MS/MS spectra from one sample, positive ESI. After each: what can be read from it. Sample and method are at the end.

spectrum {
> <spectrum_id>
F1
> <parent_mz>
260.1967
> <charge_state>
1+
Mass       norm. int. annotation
69.0705    3
70.0658    2
72.0815    6          C4H10N+
83.0609    3
84.0449    4
84.0814    100        C5H10N+
85.0848    3
86.0970    88         C5H12N+
100.0760   3
101.1077   6          C5H13N2+
129.1024   24         C6H13N2O+
130.0501   8          C5H8NO3+
130.0864   12         C6H12NO2+
147.0764   8          C5H11N2O3+
147.1129   21         C6H15N2O2+
148.0604   14
243.1701   12         C12H23N2O3+ (NH3 lost)
260.1968   23         C12H26N3O3+ (precursor)
}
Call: C12H26N3O3+; most likely C12H25N3O3 as [M+H]+. No structure assigned. Estimated probability 0.97. tR 23 s.
Chance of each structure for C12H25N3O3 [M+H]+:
- isoleucyl-lysine, CCC(C)C(N)C(=O)NC(CCCCN)C(=O)O, p=0.17
- leucyllysine, CC(C)CC(N)C(=O)NC(CCCCN)C(=O)O, p=0.10
- H-Lys-Leu-OH, CC(C)CC(NC(=O)C(N)CCCCN)C(=O)O, p=0.04
- Lysyl-Isoleucine, CCC(C)C(NC(=O)C(N)CCCCN)C(=O)O, p=0.04
- not listed, p=0.65

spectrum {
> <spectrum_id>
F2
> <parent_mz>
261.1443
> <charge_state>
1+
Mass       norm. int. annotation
69.0344    3
69.0705    3          C5H9+
72.0815    3          C4H10N+
84.0450    3          C4H6NO+
84.0813    40         C5H10N+
85.0289    3          C4H5O2+
85.0847    4
86.0970    100        C5H12N+
87.1003    3
99.0446    4
129.1023   13         C6H13N2O+
130.0502   5          C5H8NO3+
130.0863   7          C6H12NO2+
147.0766   3          C5H11N2O3+
147.1127   10         C6H15N2O2+
148.0603   17         C5H10NO4+
243.1699   4
261.1460   8          C11H21N2O5+ (precursor)
}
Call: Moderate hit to Leu-Glu, CC(C)CC(N)C(=O)NC(CCC(=O)O)C(=O)O; C11H20N2O5 as [M+H]+. The formula is firmer than the structure. tR 24 s.

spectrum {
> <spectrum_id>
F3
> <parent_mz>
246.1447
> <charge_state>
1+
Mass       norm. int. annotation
69.0707    26         C5H9+
70.0660    20         C4H8N+
72.0815    35         C4H10N+
84.0814    40         C5H10N+
86.0969    57         C5H12N+
87.0558    63         C3H7N2O+
104.0532   23
110.0243   31         C5H4NO2+
116.0709   35         C5H10NO2+
129.1022   20         C6H13N2O+
132.1021   29         C6H14NO2+
141.1022   67         C7H13N2O+
166.0865   100        C9H12NO2+ (CH8N2O2 lost)
187.1073   60         C8H15N2O3+ (C2H5NO lost)
200.1397   24         C9H18N3O2+ (CH2O2 lost)
212.0915   94
229.1180   35         C10H17N2O4+ (NH3 lost)
229.1552   18
}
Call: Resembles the [M+H]+ spectrum of aspartylleucine (CC(C)CC(NC(=O)C(N)CC(=O)O)C(=O)O, m/z 247.1288); the precursor differs by +HN -O. Ion C10H20N3O4+, neutral C10H19N3O4. Treat the relationship as a lead only. tR 33 s.

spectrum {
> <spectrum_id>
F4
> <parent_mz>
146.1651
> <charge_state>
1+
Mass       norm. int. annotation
58.0659    6          C3H8N+ (C4H12N2 lost)
60.0815    4
72.0814    100        C4H10N+ from *CCCCN
73.0847    3
75.0923    7          C3H11N2+ (C4H9N lost)
84.0813    10
87.0446    8
112.1123   26
113.1157   1
119.0494   2
128.1071   2
129.1387   14         C7H17N2+ (NH3 lost)
130.0863   2
146.1650   11         C7H20N3+ (precursor)
}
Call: Level 2: spermidine | C7H19N3 | [M+H]+ | NCCCCNCCCN. tR 21 s.

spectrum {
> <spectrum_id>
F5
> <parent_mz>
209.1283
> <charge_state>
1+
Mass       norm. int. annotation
55.0551    34         C4H7+
59.0500    7          C3H7O+
70.0659    4          C4H8N+
83.0497    18         C5H7O+
84.0814    6          C5H10N+
86.0606    20         C4H8NO+
87.0446    44         C4H7O2+
101.0601   83         C5H9O2+
109.0764   79         C6H9N2+
110.0797   3
123.0919   43         C7H11N2+ (C4H6O2 lost)
137.1076   6          C8H13N2+ (C3H4O2 lost)
149.1074   26         C9H13N2+ (C2H4O2 lost)
150.0552   4          C8H8NO2+ (C3H9N lost)
150.0912   3
150.1112   4
151.0865   5          C8H11N2O+ (C3H6O lost)
209.1284   100        C11H17N2O2+ (precursor)
}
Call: Ion formula C11H17N2O2+; adduct and structure open. Estimated probability 0.97. tR 23 s.

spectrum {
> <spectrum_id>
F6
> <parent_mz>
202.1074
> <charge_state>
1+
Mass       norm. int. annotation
69.0707    12         C5H9+
72.0451    15         C3H6NO+
73.0293    12         C3H5O2+
84.0814    11         C5H10N+
86.0971    70         C5H12N+
98.0243    15         C4H4NO2+
100.0395   10         C4H6NO2+
116.0345   30         C4H6NO3+ (C5H10O lost)
124.0760   31         C7H10NO+ (C2H6O3 lost)
132.1018   26         C6H14NO2+ (C3H2O2 lost)
142.0864   38         C7H12NO2+ (C2H4O2 lost)
156.1018   8          C8H14NO2+ (CH2O2 lost)
156.1387   17
157.0764   12
160.0971   14         C7H14NO3+ (C2H2O lost)
173.1286   13
184.0965   35         C9H14NO3+ (H2O lost)
202.1076   100        C9H16NO4+ (precursor)
}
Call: Ion formula C9H16NO4+; adduct and structure open. Likely class: Organooxygen compounds. Estimated probability 1.00. tR 33 s.

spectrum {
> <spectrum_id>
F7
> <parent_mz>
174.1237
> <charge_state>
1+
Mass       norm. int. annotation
57.0455    13         C2H5N2+
60.0564    5
69.0342    1          C4H5O+
70.0658    8          C4H8N+
71.0611    18         C3H7N2+
72.0815    3          C4H10N+
86.0606    5          C4H8NO+ (C3H8N2O lost)
87.0446    25         C4H7O2+ (C3H9N3 lost)
88.0874    4          C3H10N3+ (C4H6O2 lost)
104.0710   15         C4H10NO2+ (C3H6N2 lost)
114.0552   2          C5H8NO2+ (C2H8N2 lost)
114.0916   2          C6H12NO+ (CH4N2O lost)
115.0757   2          C6H11O2+ (CH5N3 lost)
116.0708   4          C5H10NO2+ (C2H6N2 lost)
125.0711   3          C6H9N2O+ (CH7NO lost)
128.1071   2
143.0815   6          C6H11N2O2+ (CH5N lost)
174.1237   100        C7H16N3O2+ (precursor)
}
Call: C7H16N3O2+; most likely C7H15N3O2 as [M+H]+. No structure assigned. Likely class: Carboxylic acids and derivatives. Estimated probability 0.92. tR 22 s.
Chance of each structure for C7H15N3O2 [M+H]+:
- CN=C(NC)NCCCC(=O)O (in silico), p=0.21
- not listed, p=0.79

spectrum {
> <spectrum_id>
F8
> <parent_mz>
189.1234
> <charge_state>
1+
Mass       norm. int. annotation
69.0707    5          C5H9+
70.0659    7          C4H8N+
72.0815    56         C4H10N+
75.0562    19         C2H7N2O+
84.0815    11         C5H10N+
86.0970    100        C5H12N+
87.1004    5
100.0761   27         C5H10NO+ (C3H7NO2 lost)
114.0919   9          C6H12NO+ (C2H5NO2 lost)
118.0867   18         C5H12NO2+ (C3H5NO lost)
126.0914   6          C7H12NO+ (CH5NO2 lost)
129.1030   4          C6H13N2O+ (C2H4O2 lost)
130.0864   5          C6H12NO2+ (C2H5NO lost)
132.1021   39         C6H14NO2+ (C2H3NO lost)
142.1224   6
143.1180   66         C7H15N2O+ (CH2O2 lost)
149.1079   6
171.1500   16
}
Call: C8H17N2O3+; most likely C8H16N2O3 as [M+H]+. No structure assigned. Estimated probability 0.96. tR 31 s.
Chance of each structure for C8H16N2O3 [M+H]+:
- Gly-Ile, CCC(C)C(NC(=O)CN)C(=O)O, p=0.14
- Gly-Leu, CC(C)CC(NC(=O)CN)C(=O)O, p=0.07
- not listed, p=0.79

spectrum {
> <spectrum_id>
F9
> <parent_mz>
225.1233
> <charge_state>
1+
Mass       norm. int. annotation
55.0550    1          C4H7+
84.0813    3          C5H10N+
101.0602   3          C5H9O2+
109.0764   6          C6H9N2+
122.0840   2          C7H10N2+•
123.0919   10         C7H11N2+
126.0551   3          C6H8NO2+ (C5H9NO lost)
135.0917   8          C8H11N2+ (C3H6O3 lost)
136.0998   2          C8H12N2+•
137.1074   1          C8H13N2+ (C3H4O3 lost)
153.1020   5          C8H13N2O+ (C3H4O2 lost)
163.0502   2          C8H7N2O2+ (C3H10O lost)
163.0864   4          C9H11N2O+ (C2H6O2 lost)
179.1179   12         C10H15N2O+ (CH2O2 lost)
181.0972   10         C9H13N2O2+ (C2H4O lost)
181.1335   11         C10H17N2O+ (CO2 lost)
198.0869   2
225.1233   100        C11H17N2O3+ (precursor)
}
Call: C11H17N2O3+; most likely C11H16N2O3 as [M+H]+. No structure assigned. Estimated probability 0.73. tR 23 s.

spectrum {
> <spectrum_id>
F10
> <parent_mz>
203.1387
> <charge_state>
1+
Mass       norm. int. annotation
70.0658    10         C4H8N+
72.0815    28         C4H10N+
84.0814    37         C5H10N+
86.0970    100        C5H12N+
95.0609    14         C5H7N2+
100.0761   82         C5H10NO+
112.1125   13         C7H14N+ (C2H5NO3 lost)
114.0916   12         C6H12NO+ (C3H7NO2 lost)
115.0870   12         C5H11N2O+ (C4H8O2 lost)
126.0552   17         C6H8NO2+ (C3H11NO lost)
128.1071   15         C7H14NO+ (C2H5NO2 lost)
129.1025   11         C6H13N2O+ (C3H6O2 lost)
130.0867   11         C6H12NO2+ (C3H7NO lost)
140.1071   19         C8H14NO+ (CH5NO2 lost)
183.0413   28
186.0654   12
192.0468   17
203.1391   23         C9H19N2O3+ (precursor)
}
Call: Ion formula C9H19N2O3+; adduct and structure open. Estimated probability 0.98. tR 24 s.

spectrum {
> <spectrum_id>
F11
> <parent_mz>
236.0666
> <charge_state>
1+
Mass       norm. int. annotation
70.0659    2
72.0815    1
84.0813    2
101.0603   1
114.1029   4
136.0761   1
146.0713   4
160.0505   3
162.1022   1
177.1390   2
178.0613   19         C8H8N3O2+ (C2H2O2 lost)
190.0611   25         C9H8N3O2+ (CH2O2 lost)
190.0976   6
191.0651   1
218.0561   100        C10H8N3O3+ (H2O lost)
219.0596   6
236.0668   17         C10H10N3O4+ (precursor)
}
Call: C10H10N3O4+; most likely C10H9N3O4 as [M+H]+. No structure assigned. Estimated probability 0.94. tR 30 s.

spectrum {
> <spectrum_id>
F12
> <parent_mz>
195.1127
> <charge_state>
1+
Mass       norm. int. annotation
55.0551    3          C4H7+
84.0814    3          C5H10N+
87.0446    10         C4H7O2+
96.0449    6          C5H6NO+ (C5H9NO lost)
101.0602   5          C5H9O2+ (C5H6N2 lost)
109.0763   7          C6H9N2+ (C4H6O2 lost)
122.0841   6          C7H10N2+•
123.0919   31         C7H11N2+ (C3H4O2 lost)
125.0708   3          C6H9N2O+ (C4H6O lost)
135.0917   13         C8H11N2+ (C2H4O2 lost)
136.1001   3
137.1074   10         C8H13N2+ (C2H2O2 lost)
150.1026   2
151.1230   53         C9H15N2+ (CO2 lost)
152.1266   3
175.0533   4
179.1294   2
195.1127   100        C10H15N2O2+ (precursor)
}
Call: Ion formula C10H15N2O2+; adduct and structure open. Estimated probability 0.99. tR 22 s.

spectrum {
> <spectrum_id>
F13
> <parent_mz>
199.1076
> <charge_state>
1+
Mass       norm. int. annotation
55.0551    4          C4H7+
69.0341    3
70.0659    10         C4H8N+
72.0815    100        C4H10N+
84.0814    8          C5H10N+
85.0766    3
86.0971    7          C5H12N+
100.0400   4
100.0762   4
112.0761   5          C6H10NO+ (C3H5NO2 lost)
128.0707   3
128.1072   52         C7H14NO+ (C2HNO2 lost)
129.1023   5          C6H13N2O+ (C3H2O2 lost)
153.1023   17         C8H13N2O+ (CH2O2 lost)
171.1129   8          C8H15N2O2+ (CO lost)
171.1498   6
181.0971   11         C9H13N2O2+ (H2O lost)
199.1082   45         C9H15N2O3+ (precursor)
}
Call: Ion formula C9H15N2O3+; adduct and structure open. Estimated probability 0.99. tR 27 s.
Chance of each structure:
- 1-[(2S)-2-amino-3-methylbutanoyl]pyrrolidine-2,5-dione, CC(C)C(N)C(=O)N1C(=O)CCC1=O as [M+H]+, p=0.10
- 2-[(2-acetamidoacetyl)amino]-3-methylbutanoic acid, CC(=O)NCC(=O)NC(C(=O)O)C(C)C as [M+H-H2O]+, p=0.03
- CC(=O)C1NC(=O)C(C(C)C)NC1=O as [M+H]+ (in silico), p=0.03
- not listed, p=0.84

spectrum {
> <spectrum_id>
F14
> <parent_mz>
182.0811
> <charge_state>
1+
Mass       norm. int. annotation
59.0500    4
69.0342    13
83.0497    6
85.0290    4
91.0547    8          C7H7+ (C2H5NO3 lost)
95.0496    4          C6H7O+ (C3H5NO2 lost)
109.0763   7
119.0494   24         C8H7O+ (CH5NO2 lost)
123.0443   40         C7H7O2+ (C2H5NO lost)
123.0920   9
136.0757   100        C8H10NO+ (CH2O2 lost)
137.0796   4
137.1074   35
138.1109   5
147.0439   20         C9H7O2+ (H2O + NH3 lost)
154.0499   11
165.0546   38         C9H9O3+ (NH3 lost)
182.0810   5          C9H12NO3+ (precursor)
}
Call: Formula C9H11NO3, ion [M+H]+. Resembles Tyrosine (NC(Cc1ccc(O)cc1)C(=O)O) but not peak for peak; possibly an isomer. tR 22 s.

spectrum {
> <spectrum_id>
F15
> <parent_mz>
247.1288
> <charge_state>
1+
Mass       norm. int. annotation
70.0658    19         C4H8N+
72.0815    100        C4H10N+
84.0450    14         C4H6NO+
84.0814    25         C5H10N+
85.0290    11         C4H5O2+
85.0654    10         C5H9O+
86.0971    36         C5H12N+
112.1126   16         C7H14N+
118.0865   26         C5H12NO2+
129.1022   9          C6H13N2O+
130.0502   9          C5H8NO3+
130.0865   10         C6H12NO2+
147.1128   14         C6H15N2O2+
158.0808   17         C7H12NO3+ (C3H7NO2 lost)
172.0967   10         C8H14NO3+ (C2H5NO2 lost)
184.0970   18         C9H14NO3+ (CH5NO2 lost)
229.1550   28
230.1027   9          C10H16NO5+ (NH3 lost)
}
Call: C10H19N2O5+; most likely C10H18N2O5 as [M+H]+. No structure assigned. Estimated probability 0.98. tR 28 s.
Chance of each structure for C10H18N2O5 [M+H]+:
- gamma-glutamylvaline, CC(C)C(NC(=O)CCC(N)C(=O)O)C(=O)O, p=0.18
- 2-amino-5-[[(1S)-1-carboxybutyl]amino]-5-oxopentanoic acid, CCCC(NC(=O)CCC(N)C(=O)O)C(=O)O, p=0.04
- not listed, p=0.78

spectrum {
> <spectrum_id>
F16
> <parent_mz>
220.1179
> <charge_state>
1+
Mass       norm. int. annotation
60.0452    11
69.0706    3          C5H9+
72.0451    9          C3H6NO+
85.0654    8          C5H9O+
86.0970    11         C5H12N+
90.0555    100        C3H8NO2+
95.0496    4          C6H7O+
98.0241    7          C4H4NO2+
103.0757   8          C5H11O2+ from *C(O)C(C)(C)CO
116.0345   16         C4H6NO3+ from *C(=O)NCCC(=O)O
124.0759   12         C7H10NO+ (C2H8O4 lost)
132.1021   9
142.0864   6          C7H12NO2+ (C2H6O3 lost)
173.1288   5
174.1127   3          C8H16NO3+ (CH2O2 lost)
184.0970   23         C9H14NO3+ (2 H2O lost)
202.1075   29         C9H16NO4+ (H2O lost)
220.1182   28         C9H18NO5+ (precursor)
}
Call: Neutral formula C9H17NO5 ([M+H]+); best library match pantothenic acid, SMILES CC(C)(CO)C(O)C(=O)NCCC(=O)O. tR 31 s.

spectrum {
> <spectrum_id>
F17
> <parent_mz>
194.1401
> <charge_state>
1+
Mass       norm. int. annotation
58.0660    3
89.0602    1
135.0444   7
135.0918   100        C8H11N2+ (CH5N3 lost)
136.0954   4
151.1229   2
177.1138   3
194.1402   22         C9H16N5+ (precursor)
}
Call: C9H16N5+; most likely C9H15N5 as [M+H]+. No structure assigned. Estimated probability 0.92. tR 33 s.

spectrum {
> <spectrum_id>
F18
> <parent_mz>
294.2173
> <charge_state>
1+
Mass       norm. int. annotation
72.0814    62         C4H10N+
73.0847    2
100.0761   1
107.0494   10
112.1124   2          C7H14N+
149.0597   4          C9H9O2+
206.1175   100        C12H16NO2+ (C4H12N2 lost)
207.1209   8
223.1440   12         C12H19N2O2+ (C4H9N lost)
224.1475   1
277.1909   30         C16H25N2O2+ (NH3 lost)
278.1943   3
294.2174   36         C16H28N3O2+ (precursor)
}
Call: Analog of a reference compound (NCCCCNCCCNC(=O)C=Cc1ccccc1); mass difference +18.0106, +H2O. That gives C16H28N3O2+. Likely change: water added: a hydrated form, or a less dehydrated ion of the same compound. The formula is firmer than the structure. tR 23 s.

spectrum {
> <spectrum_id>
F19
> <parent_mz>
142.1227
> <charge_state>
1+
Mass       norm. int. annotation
56.9430    1
57.0707    8          C4H9+ (C4H7NO lost)
58.0660    2          C3H8N+ (C5H8O lost)
69.0706    2          C5H9+ (C3H7NO lost)
72.0814    1          C4H10N+ (C4H6O lost)
72.9379    4
75.0560    2
85.0654    16         C5H9O+ (C3H7N lost)
86.0970    12         C5H12N+ (C3H4O lost)
90.9481    3
113.9640   8
114.0916   6          C6H12NO+ (C2H4 lost)
116.9664   2
120.0238   1
131.9744   5
132.1020   1
139.9823   1
142.1227   100        C8H16NO+ (precursor)
}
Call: Ion formula C8H16NO+; adduct and structure open. Estimated probability 0.97. tR 32 s.

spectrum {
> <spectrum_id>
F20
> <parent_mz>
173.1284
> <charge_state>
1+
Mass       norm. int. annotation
57.0456    5          C2H5N2+
60.0453    2          C2H6NO+
70.0659    12         C4H8N+
71.0611    7          C3H7N2+
72.0450    5          C3H6NO+
72.0815    18         C4H10N+
84.0814    4          C5H10N+ (C3H7NO2 lost)
86.0970    7          C5H12N+ (C3H5NO2 lost)
87.0447    9          C4H7O2+ (C4H10N2 lost)
87.0560    3
98.0971    3
104.0710   5          C4H10NO2+ (C4H7N lost)
113.1078   5          C6H13N2+ (C2H4O2 lost)
114.0917   100        C6H12NO+ from *CCCCNC(C)=O
115.0950   4
128.1069   4          C7H14NO+ (CH3NO lost)
131.1180   47         C6H15N2O+ (C2H2O lost)
173.1282   13         C8H17N2O2+ (precursor)
}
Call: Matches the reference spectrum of N-(4-acetamidobutyl)acetamide. Formula C8H16N2O2, ion [M+H]+, structure CC(=O)NCCCCNC(C)=O. tR 28 s.

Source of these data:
Species: Rattus norvegicus
MS platform: Q Exactive
Preparation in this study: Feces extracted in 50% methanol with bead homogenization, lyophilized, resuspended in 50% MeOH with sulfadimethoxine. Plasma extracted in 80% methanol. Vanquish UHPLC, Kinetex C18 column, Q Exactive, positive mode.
Extract: methanol-water methanol-water (1:1)
Method: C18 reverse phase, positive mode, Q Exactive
Treatment: prebiotic diet (GOS and polydextrose)
Latitude and longitude as deposited: 42.06 N, 87.67 W
Sleep: sleep deprivation
Strain: Sprague Dawley
Time: time point 4
Material: feces
Title: ONR Primary - Stool and Plasma
Accession: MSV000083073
